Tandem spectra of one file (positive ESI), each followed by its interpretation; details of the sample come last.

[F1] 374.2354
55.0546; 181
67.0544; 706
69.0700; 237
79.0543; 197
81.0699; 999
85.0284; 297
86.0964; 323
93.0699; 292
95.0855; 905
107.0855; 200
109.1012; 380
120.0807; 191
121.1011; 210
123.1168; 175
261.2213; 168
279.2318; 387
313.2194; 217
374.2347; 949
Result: Formula only (level 4): C19H35NO4S, [M+H]+. Observed at 152 s.
Assigned peaks: 374.2347: precursor; 313.2194: C18H33O2S+ (CH3NO2 lost); 279.2318: C18H31O2+ (CH5NO2S lost); 261.2213: C18H29O+ (CH7NO3S lost); 123.1168: C9H15+; 121.1011: C9H13+; 120.0807: C8H10N+; 109.1012: C8H13+; 107.0855: C8H11+; 95.0855: C7H11+; 93.0699: C7H9+; 86.0964: C5H12N+; 85.0284: C4H5O2+; 81.0699: C6H9+; 79.0543: C6H7+; 69.0700: C5H9+; 67.0544: C5H7+; 55.0546: C4H7+

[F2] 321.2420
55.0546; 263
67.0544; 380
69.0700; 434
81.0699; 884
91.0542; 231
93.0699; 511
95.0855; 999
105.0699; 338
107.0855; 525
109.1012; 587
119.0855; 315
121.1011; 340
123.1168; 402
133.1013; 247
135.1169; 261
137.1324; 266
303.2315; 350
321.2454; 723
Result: 5-(1,2,4a,5-tetramethyl-7-oxo-3,4,8,8a-tetrahydro-2H-naphthalen-1-yl)-3-methylpentanoic acid, C20H32O3, [M+H]+, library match (level 2). SMILES CC1=CC(=O)CC2C1(C)CCC(C)C2(C)CCC(C)CC(=O)O The isomer 6-Oxocativic acid (CC1=CC(=O)C2C(C)(C)CCCC2(C)C1CCC(C)CC(=O)O) fits about as well. Class: Lipids and lipid-like molecules > Prenol lipids. Observed at 152 s.
Assigned peaks: 321.2454: precursor; 137.1324: C10H17+ (C10H16O3 lost); 135.1169: C10H15+ (C10H18O3 lost); 133.1013: C10H13+ (C10H20O3 lost); 123.1168: C9H15+ (C11H18O3 lost); 121.1011: C9H13+; 119.0855: C9H11+; 109.1012: C8H13+; 107.0855: C8H11+; 105.0699: C8H9+; 95.0855: C7H11+; 93.0699: C7H9+; 91.0542: C7H7+; 81.0699: C6H9+; 69.0700: C5H9+; 67.0544: C5H7+; 55.0546: C4H7+

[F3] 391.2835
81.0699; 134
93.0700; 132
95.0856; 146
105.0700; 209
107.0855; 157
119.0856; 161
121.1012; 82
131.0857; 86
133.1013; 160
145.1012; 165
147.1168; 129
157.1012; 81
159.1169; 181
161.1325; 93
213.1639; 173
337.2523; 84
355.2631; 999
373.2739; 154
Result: Composition C24H39O4+; not identified further. Likely class: Steroids and steroid derivatives. Estimated probability 1.00. Observed at 162 s.
Assigned peaks: 373.2739: C24H37O3+ (H2O lost); 355.2631: C24H35O2+ (2 H2O lost); 337.2523: C24H33O+ (3 H2O lost); 213.1639: C16H21+ (C8H18O4 lost); 161.1325: C12H17+; 159.1169: C12H15+; 157.1012: C12H13+; 147.1168: C11H15+; 145.1012: C11H13+; 133.1013: C10H13+; 131.0857: C10H11+; 121.1012: C9H13+; 119.0856: C9H11+; 107.0855: C8H11+; 105.0700: C8H9+; 95.0856: C7H11+; 93.0700: C7H9+; 81.0699: C6H9+

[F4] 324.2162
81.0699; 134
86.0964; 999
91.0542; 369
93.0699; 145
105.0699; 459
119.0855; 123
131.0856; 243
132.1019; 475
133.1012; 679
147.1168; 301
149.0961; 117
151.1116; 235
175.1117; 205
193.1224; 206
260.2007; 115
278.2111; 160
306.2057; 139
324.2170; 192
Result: Level 2: JA-L-Ile | C18H29NO4 | [M+H]+ | CCC=CCC1C(=O)CCC1CC(=O)NC(C(=O)O)C(C)CC Stereochemistry is not determined. (Carboxylic acids and derivatives). Observed at 144 s.
Assigned peaks: 324.2170: precursor; 306.2057: C18H28NO3+ (H2O lost); 278.2111: C17H28NO2+ (CH2O2 lost); 260.2007: C17H26NO+ (CH2O2 + H2O lost); 193.1224: C12H17O2+ (C6H13NO2 lost); 175.1117: C12H15O+ (C6H15NO3 lost); 151.1116: C10H15O+ (C8H15NO3 lost); 149.0961: C10H13O+ (C8H17NO3 lost); 147.1168: C11H15+ (C7H15NO4 lost); 133.1012: C10H13+ (C8H17NO4 lost); 132.1019: C6H14NO2+ (C12H16O2 lost); 131.0856: C10H11+ (C8H19NO4 lost); 119.0855: C9H11+; 105.0699: C8H9+; 93.0699: C7H9+; 91.0542: C7H7+; 86.0964: C5H12N+; 81.0699: C6H9+

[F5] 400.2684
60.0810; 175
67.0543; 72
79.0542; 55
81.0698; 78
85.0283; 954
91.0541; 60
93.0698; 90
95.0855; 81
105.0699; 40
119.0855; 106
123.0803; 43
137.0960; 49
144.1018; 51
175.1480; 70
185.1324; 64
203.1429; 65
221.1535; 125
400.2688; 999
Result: CAR 14:2;O2, C21H37NO6, [M+H]+; acylcarnitine by its class-specific fragments. Only the carbons, unsaturation and extra oxygens of the chain are known. Observed at 153 s.
Assigned peaks: 400.2688: precursor; 221.1535: C14H21O2+ (C7H17NO4 lost); 203.1429: C14H19O+ (C7H19NO5 lost); 185.1324: C14H17+; 175.1480: C13H19+; 144.1018: C7H14NO2+; 137.0960: C9H13O+; 123.0803: C8H11O+; 119.0855: C9H11+; 105.0699: C8H9+; 95.0855: C7H11+; 93.0698: C7H9+; 91.0541: C7H7+; 85.0283: C4H5O2+; 81.0698: C6H9+; 79.0542: C6H7+; 67.0543: C5H7+; 60.0810: C3H10N+

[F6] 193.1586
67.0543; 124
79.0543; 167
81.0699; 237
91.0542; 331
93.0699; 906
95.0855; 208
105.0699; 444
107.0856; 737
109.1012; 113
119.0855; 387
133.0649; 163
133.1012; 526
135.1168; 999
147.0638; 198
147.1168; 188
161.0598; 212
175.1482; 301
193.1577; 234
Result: Likely formula C13H20O ([M+H]+, ion C13H21O+). Estimated probability 0.76. Observed at 148 s.
Ranked candidates for C13H20O [M+H]+: 0.09 Ionone, CC(=O)C=CC1C(C)=CCCC1(C)C; 0.05 1-(3-methyl-6-prop-1-en-2-ylcyclohex-2-en-1-yl)propan-2-one, C=C(C)C1CCC(C)=CC1CC(C)=O; 0.04 pseudoionone, CC(=O)C=CC=C(C)CCC=C(C)C; 0.82 something else
Assigned peaks: 193.1577: precursor; 175.1482: C13H19+ (H2O lost); 147.1168: C11H15+ (C2H6O lost); 135.1168: C10H15+ (C3H6O lost); 133.1012: C10H13+ (C3H8O lost); 119.0855: C9H11+ (C4H10O lost); 109.1012: C8H13+ (C5H8O lost); 107.0856: C8H11+ (C5H10O lost); 105.0699: C8H9+ (C5H12O lost); 95.0855: C7H11+ (C6H10O lost); 93.0699: C7H9+ (C6H12O lost); 91.0542: C7H7+ (C6H14O lost); 81.0699: C6H9+ (C7H12O lost); 79.0543: C6H7+ (C7H14O lost); 67.0543: C5H7+ (C8H14O lost)

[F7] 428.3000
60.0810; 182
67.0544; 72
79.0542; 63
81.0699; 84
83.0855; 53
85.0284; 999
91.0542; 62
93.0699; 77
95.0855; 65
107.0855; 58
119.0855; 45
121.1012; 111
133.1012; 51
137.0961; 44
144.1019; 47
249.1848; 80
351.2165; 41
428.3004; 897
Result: acylcarnitine; CAR 16:2;O2; C23H41NO6; [M+H]+. Observed at 157 s.
Assigned peaks: 428.3004: precursor; 351.2165: C20H31O5+ (C3H11NO lost); 249.1848: C16H25O2+ (C7H17NO4 lost); 144.1019: C7H14NO2+; 137.0961: C9H13O+; 133.1012: C10H13+; 121.1012: C9H13+; 119.0855: C9H11+; 107.0855: C8H11+; 95.0855: C7H11+; 93.0699: C7H9+; 91.0542: C7H7+; 85.0284: C4H5O2+; 83.0855: C6H11+; 81.0699: C6H9+; 79.0542: C6H7+; 67.0544: C5H7+; 60.0810: C3H10N+

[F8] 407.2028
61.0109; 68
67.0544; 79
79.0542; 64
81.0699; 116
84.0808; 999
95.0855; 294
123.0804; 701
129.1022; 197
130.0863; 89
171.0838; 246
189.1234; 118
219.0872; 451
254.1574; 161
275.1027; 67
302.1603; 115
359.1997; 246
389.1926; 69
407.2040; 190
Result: Likely formula C18H34N2O4S2 ([M+H]+, ion C18H35N2O4S2+). Likely class: Carboxylic acids and derivatives. Estimated probability 0.92. Observed at 154 s.
Ranked candidates for C18H34N2O4S2 [M+H]+: 0.12 CSCCC(CCCCC(=O)NCCCCC(NC(C)=O)C(=O)O)SC (in silico); 0.88 something else
Assigned peaks: 407.2040: precursor; 389.1926: C18H33N2O3S2+ (H2O lost); 359.1997: C17H31N2O4S+ (CH4S lost); 302.1603: C15H28NOS2+ (C3H7NO3 lost); 254.1574: C14H24NOS+ (C4H11NO3S lost); 219.0872: C10H19OS2+ (C8H16N2O3 lost); 189.1234: C8H17N2O3+; 171.0838: C9H15OS+; 130.0863: C6H12NO2+; 129.1022: C6H13N2O+; 123.0804: C8H11O+; 95.0855: C7H11+; 84.0808: C5H10N+; 81.0699: C6H9+; 79.0542: C6H7+; 67.0544: C5H7+; 61.0109: C2H5S+

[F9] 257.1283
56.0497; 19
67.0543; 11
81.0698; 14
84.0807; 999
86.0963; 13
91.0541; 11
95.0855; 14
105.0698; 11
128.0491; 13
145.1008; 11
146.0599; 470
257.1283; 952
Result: Composition C15H17N2O2+; not identified further. Estimated probability 0.99. Observed at 147 s.
Assigned peaks: 257.1283: precursor; 146.0599: C9H8NO+ (C6H9NO lost); 84.0807: C5H10N+ (C10H7NO2 lost)

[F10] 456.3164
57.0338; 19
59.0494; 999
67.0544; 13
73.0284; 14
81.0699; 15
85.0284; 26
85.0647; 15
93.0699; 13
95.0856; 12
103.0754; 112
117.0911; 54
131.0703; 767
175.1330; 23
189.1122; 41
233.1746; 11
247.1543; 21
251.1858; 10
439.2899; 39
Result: Likely formula C21H42O9 ([M+NH4]+, ion C21H46NO9+). Likely class: Organooxygen compounds. Estimated probability 0.98. Observed at 157 s.
Ranked candidates for C21H42O9 [M+NH4]+: 0.15 CC(O)COC(C)COC(C)COC(C)COC(C)COC(C)COC(C)C(=O)O (in silico); 0.05 CC(O)COC(C)COC(C)COC(C)COC(C)COC(C)COCCC(=O)O; 0.80 something else
Assigned peaks: 189.1122: C9H17O4+; 131.0703: C6H11O3+; 117.0911: C6H13O2+; 103.0754: C5H11O2+; 59.0494: C3H7O+

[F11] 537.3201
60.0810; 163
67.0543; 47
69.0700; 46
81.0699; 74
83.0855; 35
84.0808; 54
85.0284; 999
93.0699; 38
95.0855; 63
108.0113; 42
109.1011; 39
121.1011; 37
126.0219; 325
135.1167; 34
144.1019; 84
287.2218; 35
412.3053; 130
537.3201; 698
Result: Likely formula C25H48N2O8S ([M+H]+, ion C25H49N2O8S+). Likely class: Fatty Acyls. Estimated probability 0.99. Observed at 153 s.
Ranked candidates for C25H48N2O8S [M+H]+: 0.21 C[N+](C)(C)CC(CC(=O)[O-])OC(=O)CCCCCCCCCCCCCCC(=O)NCCS(=O)(=O)O (in silico); 0.79 something else
Assigned peaks: 537.3201: precursor; 412.3053: C23H42NO5+ (C2H7NO3S lost); 144.1019: C7H14NO2+; 126.0219: C2H8NO3S+; 108.0113: C2H6NO2S+; 95.0855: C7H11+; 85.0284: C4H5O2+; 84.0808: C5H10N+; 81.0699: C6H9+; 69.0700: C5H9+; 67.0543: C5H7+; 60.0810: C3H10N+

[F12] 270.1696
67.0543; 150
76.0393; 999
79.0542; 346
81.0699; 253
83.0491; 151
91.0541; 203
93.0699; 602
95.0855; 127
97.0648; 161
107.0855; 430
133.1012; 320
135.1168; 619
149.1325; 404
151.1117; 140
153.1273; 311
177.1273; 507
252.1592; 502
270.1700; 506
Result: Likely formula C14H23NO4 ([M+H]+, ion C14H24NO4+). Likely class: Carboxylic acids and derivatives. Estimated probability 0.71. Observed at 145 s.
Ranked candidates for C14H23NO4 [M+H]+: 0.12 CCCCCC1C(=O)CCC1CC(=O)NCC(=O)O (in silico); 0.88 something else
Assigned peaks: 270.1700: precursor; 252.1592: C14H22NO3+ (H2O lost); 177.1273: C12H17O+ (C2H7NO3 lost); 153.1273: C10H17O+ (C4H7NO3 lost); 151.1117: C10H15O+ (C4H9NO3 lost); 149.1325: C11H17+ (C3H7NO4 lost); 135.1168: C10H15+ (C4H9NO4 lost); 133.1012: C10H13+ (C4H11NO4 lost); 107.0855: C8H11+ (C6H13NO4 lost); 97.0648: C6H9O+ (C8H15NO3 lost); 95.0855: C7H11+ (C7H13NO4 lost); 93.0699: C7H9+ (C7H15NO4 lost); 91.0541: C7H7+ (C7H17NO4 lost); 83.0491: C5H7O+ (C9H17NO3 lost); 81.0699: C6H9+ (C8H15NO4 lost); 79.0542: C6H7+ (C8H17NO4 lost); 76.0393: C2H6NO2+ (C12H18O2 lost); 67.0543: C5H7+

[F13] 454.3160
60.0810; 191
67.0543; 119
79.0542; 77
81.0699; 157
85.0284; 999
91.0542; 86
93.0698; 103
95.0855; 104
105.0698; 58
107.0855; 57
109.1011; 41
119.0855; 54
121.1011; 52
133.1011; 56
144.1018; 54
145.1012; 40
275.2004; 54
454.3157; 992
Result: acylcarnitine; CAR 18:3;O2; C25H43NO6; [M+H]+. Observed at 160 s.
Assigned peaks: 454.3157: precursor; 275.2004: C18H27O2+ (C7H17NO4 lost); 145.1012: C11H13+; 144.1018: C7H14NO2+; 133.1011: C10H13+; 121.1011: C9H13+; 119.0855: C9H11+; 109.1011: C8H13+; 107.0855: C8H11+; 105.0698: C8H9+; 95.0855: C7H11+; 93.0698: C7H9+; 91.0542: C7H7+; 85.0284: C4H5O2+; 81.0699: C6H9+; 79.0542: C6H7+; 67.0543: C5H7+; 60.0810: C3H10N+

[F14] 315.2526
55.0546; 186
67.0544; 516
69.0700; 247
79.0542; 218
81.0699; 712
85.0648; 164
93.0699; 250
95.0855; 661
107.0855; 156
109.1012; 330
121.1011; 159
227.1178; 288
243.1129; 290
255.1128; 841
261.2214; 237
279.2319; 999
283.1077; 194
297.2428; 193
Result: Composition C18H35O4+; not identified further. Likely class: Fatty Acyls. Estimated probability 1.00. Observed at 156 s.
Assigned peaks: 297.2428: C18H33O3+ (H2O lost); 279.2319: C18H31O2+ (2 H2O lost); 261.2214: C18H29O+ (3 H2O lost); 121.1011: C9H13+ (C9H22O4 lost); 109.1012: C8H13+; 107.0855: C8H11+; 95.0855: C7H11+; 93.0699: C7H9+; 85.0648: C5H9O+; 81.0699: C6H9+; 79.0542: C6H7+; 69.0700: C5H9+; 67.0544: C5H7+; 55.0546: C4H7+

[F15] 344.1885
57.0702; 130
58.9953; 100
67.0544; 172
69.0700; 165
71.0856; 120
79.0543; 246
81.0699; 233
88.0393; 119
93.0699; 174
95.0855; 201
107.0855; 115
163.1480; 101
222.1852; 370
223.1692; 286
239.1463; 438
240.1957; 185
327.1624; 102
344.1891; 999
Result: Best ion formula, uncertain: C17H30NO4S+. Estimated probability 0.69. Observed at 159 s.
Assigned peaks: 344.1891: precursor; 327.1624: C17H27O4S+ (NH3 lost); 240.1957: C14H26NO2+ (C3H4O2S lost); 239.1463: C14H23OS+ (C3H7NO3 lost); 223.1692: C14H23O2+ (C3H7NO2S lost); 222.1852: C14H24NO+ (C3H6O3S lost); 163.1480: C12H19+ (C5H11NO4S lost); 107.0855: C8H11+; 95.0855: C7H11+; 93.0699: C7H9+; 88.0393: C3H6NO2+; 81.0699: C6H9+; 79.0543: C6H7+; 71.0856: C5H11+; 69.0700: C5H9+; 67.0544: C5H7+; 58.9953: C2H3S+; 57.0702: C4H9+

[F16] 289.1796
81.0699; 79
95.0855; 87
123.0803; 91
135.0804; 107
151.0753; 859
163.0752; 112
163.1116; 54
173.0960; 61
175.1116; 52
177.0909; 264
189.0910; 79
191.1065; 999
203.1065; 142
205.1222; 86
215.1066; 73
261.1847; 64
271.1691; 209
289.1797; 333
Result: Composition C18H25O3+; not identified further. Estimated probability 0.99. Observed at 153 s.
Assigned peaks: 289.1797: precursor; 271.1691: C18H23O2+ (H2O lost); 261.1847: C17H25O2+ (CO lost); 215.1066: C14H15O2+ (C4H10O lost); 205.1222: C13H17O2+ (C5H8O lost); 203.1065: C13H15O2+ (C5H10O lost); 191.1065: C12H15O2+ (C6H10O lost); 189.0910: C12H13O2+ (C6H12O lost); 177.0909: C11H13O2+ (C7H12O lost); 175.1116: C12H15O+ (C6H10O2 lost); 173.0960: C12H13O+ (C6H12O2 lost); 163.1116: C11H15O+ (C7H10O2 lost); 163.0752: C10H11O2+ (C8H14O lost); 151.0753: C9H11O2+ (C9H14O lost); 135.0804: C9H11O+ (C9H14O2 lost); 123.0803: C8H11O+ (C10H14O2 lost); 95.0855: C7H11+ (C11H14O3 lost); 81.0699: C6H9+

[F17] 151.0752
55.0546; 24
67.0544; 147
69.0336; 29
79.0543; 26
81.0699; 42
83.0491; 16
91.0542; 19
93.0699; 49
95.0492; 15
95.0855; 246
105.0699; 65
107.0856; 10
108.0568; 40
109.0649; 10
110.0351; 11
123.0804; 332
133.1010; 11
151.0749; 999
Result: Composition C9H11O2+; not identified further. Estimated probability 1.00. Observed at 154 s.
Assigned peaks: 151.0749: precursor; 123.0804: C8H11O+ (CO lost); 108.0568: C7H8O+•; 105.0699: C8H9+ (CH2O2 lost); 95.0855: C7H11+ (C2O2 lost); 95.0492: C6H7O+ (C3H4O lost); 93.0699: C7H9+ (C2H2O2 lost); 91.0542: C7H7+ (C2H4O2 lost); 83.0491: C5H7O+ (C4H4O lost); 81.0699: C6H9+ (C3H2O2 lost); 79.0543: C6H7+ (C3H4O2 lost); 69.0336: C4H5O+ (C5H6O lost); 67.0544: C5H7+ (C4H4O2 lost); 55.0546: C4H7+ (C5H4O2 lost)

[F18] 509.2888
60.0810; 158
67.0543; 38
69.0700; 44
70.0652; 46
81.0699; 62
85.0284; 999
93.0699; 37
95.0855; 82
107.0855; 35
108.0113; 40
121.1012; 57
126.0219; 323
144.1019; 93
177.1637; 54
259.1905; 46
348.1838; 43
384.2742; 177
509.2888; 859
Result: Likely formula C23H44N2O8S ([M+H]+, ion C23H45N2O8S+). Estimated probability 0.98. Observed at 147 s.
Ranked candidates for C23H44N2O8S [M+H]+: 0.22 C[N+](C)(C)CC(CC(=O)[O-])OC(=O)CCCCCCCCCCCCC(=O)NCCS(=O)(=O)O (in silico); 0.78 something else
Assigned peaks: 509.2888: precursor; 384.2742: C21H38NO5+ (C2H7NO3S lost); 348.1838: C16H30NO5S+ (C7H15NO3 lost); 259.1905: C14H27O4+; 177.1637: C13H21+; 144.1019: C7H14NO2+; 126.0219: C2H8NO3S+; 121.1012: C9H13+; 95.0855: C7H11+; 85.0284: C4H5O2+; 81.0699: C6H9+; 70.0652: C4H8N+; 69.0700: C5H9+; 60.0810: C3H10N+

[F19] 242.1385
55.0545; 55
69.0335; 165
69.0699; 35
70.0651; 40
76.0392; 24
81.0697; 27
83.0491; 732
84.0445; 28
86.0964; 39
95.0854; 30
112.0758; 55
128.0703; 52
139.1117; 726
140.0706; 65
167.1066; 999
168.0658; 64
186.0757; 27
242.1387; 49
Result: Composition C12H20NO4+; not identified further. Likely class: Carboxylic acids and derivatives. Estimated probability 1.00. Observed at 144 s.
Assigned peaks: 242.1387: precursor; 168.0658: C8H10NO3+ (C4H10O lost); 167.1066: C10H15O2+ (C2H5NO2 lost); 140.0706: C7H10NO2+ (C5H10O2 lost); 139.1117: C9H15O+ (C3H5NO3 lost); 128.0703: C6H10NO2+ (C6H10O2 lost); 112.0758: C6H10NO+ (C6H10O3 lost); 83.0491: C5H7O+ (C7H13NO3 lost); 70.0651: C4H8N+ (C8H12O4 lost); 69.0335: C4H5O+ (C8H15NO3 lost); 55.0545: C4H7+ (C8H13NO4 lost)

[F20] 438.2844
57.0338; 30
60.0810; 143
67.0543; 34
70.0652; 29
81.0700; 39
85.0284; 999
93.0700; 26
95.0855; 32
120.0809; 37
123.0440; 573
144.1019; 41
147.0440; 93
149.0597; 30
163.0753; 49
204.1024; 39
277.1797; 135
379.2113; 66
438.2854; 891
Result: acylcarnitine; CAR 17:4;O2; C24H39NO6; [M+H]+. Only the carbons, unsaturation and extra oxygens of the chain are known. Observed at 152 s.
Assigned peaks: 438.2854: precursor; 379.2113: C21H31O6+ (C3H9N lost); 277.1797: C17H25O3+ (C7H15NO3 lost); 163.0753: C10H11O2+; 147.0440: C9H7O2+; 144.1019: C7H14NO2+; 123.0440: C7H7O2+; 85.0284: C4H5O2+; 60.0810: C3H10N+

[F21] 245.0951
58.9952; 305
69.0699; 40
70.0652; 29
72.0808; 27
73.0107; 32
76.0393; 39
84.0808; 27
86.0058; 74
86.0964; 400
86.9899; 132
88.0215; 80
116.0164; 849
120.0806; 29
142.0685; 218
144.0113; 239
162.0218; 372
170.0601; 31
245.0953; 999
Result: Best ion formula, uncertain: C10H17N2O3S+. Estimated probability 0.59. Observed at 145 s.
Ranked candidates for C10H16N2O3S [M+H]+: 0.11 CCC(C)C1=NC(C(=O)NCC(=O)O)CS1 (in silico); 0.89 something else
Assigned peaks: 245.0953: precursor; 162.0218: C5H8NO3S+ (C5H9N lost); 144.0113: C5H6NO2S+ (C5H11NO lost); 142.0685: C7H12NS+ (C3H5NO3 lost); 116.0164: C4H6NOS+ (C6H11NO2 lost); 88.0215: C3H6NS+ (C7H11NO3 lost); 86.9899: C3H3OS+ (C7H14N2O2 lost); 86.0964: C5H12N+ (C5H5NO3S lost); 86.0058: C3H4NS+ (C7H13NO3 lost); 76.0393: C2H6NO2+ (C8H11NOS lost); 69.0699: C5H9+ (C5H8N2O3S lost); 58.9952: C2H3S+ (C8H14N2O3 lost)

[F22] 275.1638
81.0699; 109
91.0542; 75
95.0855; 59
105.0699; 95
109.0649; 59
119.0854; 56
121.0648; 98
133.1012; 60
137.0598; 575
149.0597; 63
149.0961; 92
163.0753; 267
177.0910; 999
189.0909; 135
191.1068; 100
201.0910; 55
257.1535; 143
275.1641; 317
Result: Composition C17H23O3+; not identified further. Estimated probability 1.00. Observed at 152 s.
Ranked candidates for C17H22O3 [M+H]+: 0.11 CC(C=O)=CCCC1(C)CCc2cc(O)cc(C)c2O1 (in silico); 0.89 something else
Assigned peaks: 275.1641: precursor; 257.1535: C17H21O2+ (H2O lost); 201.0910: C13H13O2+ (C4H10O lost); 191.1068: C12H15O2+ (C5H8O lost); 189.0909: C12H13O2+ (C5H10O lost); 177.0910: C11H13O2+ (C6H10O lost); 163.0753: C10H11O2+ (C7H12O lost); 149.0961: C10H13O+ (C7H10O2 lost); 149.0597: C9H9O2+ (C8H14O lost); 137.0598: C8H9O2+ (C9H14O lost); 133.1012: C10H13+ (C7H10O3 lost); 121.0648: C8H9O+ (C9H14O2 lost); 119.0854: C9H11+ (C8H12O3 lost); 109.0649: C7H9O+ (C10H14O2 lost); 105.0699: C8H9+ (C9H14O3 lost); 95.0855: C7H11+ (C10H12O3 lost); 91.0542: C7H7+ (C10H16O3 lost); 81.0699: C6H9+ (C11H14O3 lost)

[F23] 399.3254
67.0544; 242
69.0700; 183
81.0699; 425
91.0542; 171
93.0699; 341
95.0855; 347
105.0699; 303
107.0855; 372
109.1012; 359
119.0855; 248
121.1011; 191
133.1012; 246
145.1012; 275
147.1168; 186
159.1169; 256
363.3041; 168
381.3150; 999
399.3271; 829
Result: Composition C27H43O2+; not identified further. Likely class: Steroids and steroid derivatives. Estimated probability 1.00. Observed at 161 s.
Assigned peaks: 399.3271: precursor; 381.3150: C27H41O+ (H2O lost); 363.3041: C27H39+ (2 H2O lost); 159.1169: C12H15+; 147.1168: C11H15+; 145.1012: C11H13+; 133.1012: C10H13+; 121.1011: C9H13+; 119.0855: C9H11+; 109.1012: C8H13+; 107.0855: C8H11+; 105.0699: C8H9+; 95.0855: C7H11+; 93.0699: C7H9+; 91.0542: C7H7+; 81.0699: C6H9+; 69.0700: C5H9+; 67.0544: C5H7+

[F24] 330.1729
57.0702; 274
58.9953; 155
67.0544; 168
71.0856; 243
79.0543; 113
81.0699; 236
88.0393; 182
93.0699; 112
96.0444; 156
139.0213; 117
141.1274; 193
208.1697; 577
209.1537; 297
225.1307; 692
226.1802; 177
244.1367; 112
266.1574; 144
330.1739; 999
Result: Composition C16H28NO4S+; not identified further. Estimated probability 0.92. Observed at 157 s.
Assigned peaks: 330.1739: precursor; 266.1574: C15H24NOS+ (CH2O2 + H2O lost); 244.1367: C12H22NO2S+ (C4H6O2 lost); 226.1802: C13H24NO2+ (C3H4O2S lost); 225.1307: C13H21OS+ (C3H7NO3 lost); 209.1537: C13H21O2+ (C3H7NO2S lost); 208.1697: C13H22NO+ (C3H6O3S lost); 141.1274: C9H17O+ (C7H11NO3S lost); 139.0213: C7H7OS+ (C9H21NO3 lost); 96.0444: C5H6NO+; 93.0699: C7H9+; 88.0393: C3H6NO2+; 81.0699: C6H9+; 79.0543: C6H7+; 71.0856: C5H11+; 67.0544: C5H7+; 58.9953: C2H3S+; 57.0702: C4H9+

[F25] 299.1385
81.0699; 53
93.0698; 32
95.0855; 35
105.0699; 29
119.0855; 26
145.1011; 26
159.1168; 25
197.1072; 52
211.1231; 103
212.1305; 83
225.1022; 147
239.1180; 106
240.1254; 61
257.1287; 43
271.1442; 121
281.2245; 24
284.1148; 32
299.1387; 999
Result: Likely formula C17H18N2O3 ([M+H]+, ion C17H19N2O3+). Estimated probability 0.76. Observed at 153 s.
Assigned peaks: 299.1387: precursor; 284.1148: C16H16N2O3+•; 271.1442: C16H19N2O2+ (CO lost); 257.1287: C15H17N2O2+ (C2H2O lost); 240.1254: C15H16N2O+•; 239.1180: C15H15N2O+ (C2H4O2 lost); 225.1022: C14H13N2O+ (C3H6O2 lost); 212.1305: C14H16N2+•; 211.1231: C14H15N2+ (C3H4O3 lost); 197.1072: C13H13N2+ (C4H6O3 lost); 159.1168: C12H15+ (C5H4N2O3 lost); 145.1011: C11H13+ (C6H6N2O3 lost); 119.0855: C9H11+ (C8H8N2O3 lost); 105.0699: C8H9+ (C9H10N2O3 lost); 95.0855: C7H11+; 93.0698: C7H9+; 81.0699: C6H9+

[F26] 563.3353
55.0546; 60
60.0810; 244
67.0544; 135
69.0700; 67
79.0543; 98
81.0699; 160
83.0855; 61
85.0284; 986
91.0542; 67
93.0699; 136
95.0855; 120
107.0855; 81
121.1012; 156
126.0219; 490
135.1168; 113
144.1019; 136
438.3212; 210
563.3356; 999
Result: Likely formula C27H50N2O8S ([M+H]+, ion C27H51N2O8S+). Estimated probability 0.94. Observed at 157 s.
Ranked candidates for C27H50N2O8S [M+H]+: 0.19 C[N+](C)(C)CC(CC(=O)[O-])OC(=O)CCCCCCCC=CCCCCCCCC(=O)NCCS(=O)(=O)O (in silico); 0.81 something else
Assigned peaks: 563.3356: precursor; 438.3212: C25H44NO5+ (C2H7NO3S lost); 144.1019: C7H14NO2+; 135.1168: C10H15+; 126.0219: C2H8NO3S+; 121.1012: C9H13+; 107.0855: C8H11+; 95.0855: C7H11+; 93.0699: C7H9+; 91.0542: C7H7+; 85.0284: C4H5O2+; 83.0855: C6H11+; 81.0699: C6H9+; 79.0543: C6H7+; 69.0700: C5H9+; 67.0544: C5H7+; 60.0810: C3H10N+; 55.0546: C4H7+

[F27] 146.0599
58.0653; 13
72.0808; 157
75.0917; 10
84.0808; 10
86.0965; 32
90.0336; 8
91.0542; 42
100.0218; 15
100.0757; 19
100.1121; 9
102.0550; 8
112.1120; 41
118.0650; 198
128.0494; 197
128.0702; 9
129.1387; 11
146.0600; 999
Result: Composition C9H8NO+; not identified further. Estimated probability 1.00. Observed at 146 s.
Assigned peaks: 146.0600: precursor; 128.0494: C9H6N+ (H2O lost); 118.0650: C8H8N+ (CO lost); 91.0542: C7H7+ (C2HNO lost)

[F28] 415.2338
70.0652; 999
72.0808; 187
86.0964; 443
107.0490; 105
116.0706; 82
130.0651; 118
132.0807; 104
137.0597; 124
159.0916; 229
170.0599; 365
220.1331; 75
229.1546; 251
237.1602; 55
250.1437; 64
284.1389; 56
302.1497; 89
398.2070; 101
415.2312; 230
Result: Likely formula C22H30N4O4 ([M+H]+, ion C22H31N4O4+). Estimated probability 0.96. Observed at 143 s.
Ranked candidates for C22H30N4O4 [M+H]+: 0.49 CCC(C)C(NC(=O)C1CCCN1C(=O)C(N)Cc1c[nH]c2ccccc12)C(=O)O; 0.05 CC(C)CC(NC(=O)C1CCCN1C(=O)C(N)Cc1c[nH]c2ccccc12)C(=O)O; 0.46 something else
Assigned peaks: 415.2312: precursor; 398.2070: C22H28N3O4+ (NH3 lost); 302.1497: C16H20N3O3+ (C6H11NO lost); 284.1389: C16H18N3O2+ (C6H13NO2 lost); 250.1437: C14H20NO3+ (C8H11N3O lost); 237.1602: C13H21N2O2+ (C9H10N2O2 lost); 229.1546: C11H21N2O3+ (C11H10N2O lost); 220.1331: C13H18NO2+ (C9H13N3O2 lost); 170.0599: C11H8NO+; 159.0916: C10H11N2+; 137.0597: C8H9O2+; 132.0807: C9H10N+; 130.0651: C9H8N+; 116.0706: C5H10NO2+; 107.0490: C7H7O+; 86.0964: C5H12N+; 72.0808: C4H10N+; 70.0652: C4H8N+

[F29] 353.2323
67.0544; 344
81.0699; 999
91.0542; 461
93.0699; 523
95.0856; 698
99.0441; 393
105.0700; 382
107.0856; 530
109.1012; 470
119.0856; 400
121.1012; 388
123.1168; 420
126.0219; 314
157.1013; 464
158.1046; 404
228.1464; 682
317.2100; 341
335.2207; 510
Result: Likely formula C20H32O5 ([M+H]+, ion C20H33O5+). Estimated probability 0.91. Observed at 150 s.
Assigned peaks: 335.2207: C20H31O4+ (H2O lost); 317.2100: C20H29O3+ (2 H2O lost); 157.1013: C12H13+ (C8H20O5 lost); 123.1168: C9H15+; 121.1012: C9H13+; 119.0856: C9H11+; 109.1012: C8H13+; 107.0856: C8H11+; 105.0700: C8H9+; 99.0441: C5H7O2+; 95.0856: C7H11+; 93.0699: C7H9+; 91.0542: C7H7+; 81.0699: C6H9+; 67.0544: C5H7+

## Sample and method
Organism or sample type: Mus musculus
MS platform: Q Exactive
Method: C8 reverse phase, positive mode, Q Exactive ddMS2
Material: small intestine contents
Time: 89 days post infection
Treatment: uninfected control
Study: Mice GIMap Small-Intestine Positive
MassIVE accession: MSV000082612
